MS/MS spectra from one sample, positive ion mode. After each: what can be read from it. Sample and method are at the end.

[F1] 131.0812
50-100%: 85.0762 [C4H9N2+ (CH2O2 lost)] 131.0812 [C5H11N2O2+ (precursor)]. 15-50%: 86.0602 [C4H8NO+ (CH3NO lost)] 90.0550 [C3H8NO2+ (C2H3N lost)] 103.0544 114.0551 [C5H8NO2+ (NH3 lost)]. 4-15%: 57.0339 [C3H5O+ (C2H6N2O lost)] 95.0857 121.9666 122.0195.
Which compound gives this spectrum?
The ion is C5H11N2O2+. (p = 0.96). Observed at 8.6 min.

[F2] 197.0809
50-100%: 151.0393 [C8H7O3+ (C2H6O lost)]. 15-50%: 73.0287 [C3H5O2+] 95.0492 [C6H7O+] 109.0650 [C7H9O+ (C3H4O3 lost)] 125.0598 [C7H9O2+ (C3H4O2 lost)] 137.0597 [C8H9O2+ (C2H4O2 lost)] 151.1117 179.0703 [C10H11O3+ (H2O lost)] 179.1072. 4-15%: 174.9725.
Best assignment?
C10H13O4+; most likely C10H12O4 as [M+H]+. No structure assigned. (p = 0.91). Observed at 8.7 min.
Ranked candidates for C10H12O4 [M+H]+: 7% COc1ccc(O)c(C(=O)CCO)c1 (in silico) | 6% beta-Hydroxypropiovanillone, COc1cc(C(=O)CCO)ccc1O | 87% none of these

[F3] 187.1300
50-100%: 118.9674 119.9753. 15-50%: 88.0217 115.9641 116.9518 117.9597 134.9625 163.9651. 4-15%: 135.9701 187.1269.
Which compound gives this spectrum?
Unknown. Observed at 8.8 min.

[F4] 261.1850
50-100%: 261.1849 [C17H25O2+ (precursor)]. 15-50%: 57.0705 [C4H9+]. 4-15%: 149.0237 205.1215 [C13H17O2+ (C4H8 lost)]. 0-4%: 80.0574 81.0766 116.0535 151.0760 [C9H11O2+] 180.7795.
Which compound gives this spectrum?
The ion is C17H25O2+. (p = 0.99). Observed at 8.9 min.

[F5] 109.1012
50-100%: 67.0546 [C5H7+ (C3H6 lost)] 67.9353 87.0042 109.1013 [C8H13+ (precursor)]. 15-50%: 79.0545 [C6H7+ (C2H6 lost)] 81.0701 [C6H9+ (C2H4 lost)]. 4-15%: 88.0043 89.0021 97.0097 98.0071.
Which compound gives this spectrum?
The ion is C8H13+. (p = 0.98). Observed at 8.5 min.
Ranked candidates for C8H12 [M+H]+: 6% 4-Vinylcyclohexene, C=CC1CC=CCC1 | 4% 1,3-Octadiene, C1=CCCCCC=C1 | 90% none of these

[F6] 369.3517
50-100%: 109.1013 [C8H13+] 147.1170 [C11H15+] 369.3522 [C27H45+ (precursor)]. 15-50%: 81.0702 [C6H9+] 95.0856 [C7H11+] 97.1014 [C7H13+] 135.1171 [C10H15+] 149.1327 [C11H17+] 161.1328 [C12H17+] 175.1479 [C13H19+].
Annotation?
The ion is C27H45+. (p = 1.00). Observed at 8.6 min.

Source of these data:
Organism: Homo sapiens
Instrument: Q Exactive
Preparation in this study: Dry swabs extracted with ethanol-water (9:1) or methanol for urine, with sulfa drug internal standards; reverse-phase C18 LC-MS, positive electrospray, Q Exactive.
Sample: extract: ethanol-water (9:1); clinical group: healthy; material: arm skin; method: C18 positive ESI, Q Exactive
Data set: Amerindians UrbanizationGradient
Tags: feces, urine, skin, urban
MassIVE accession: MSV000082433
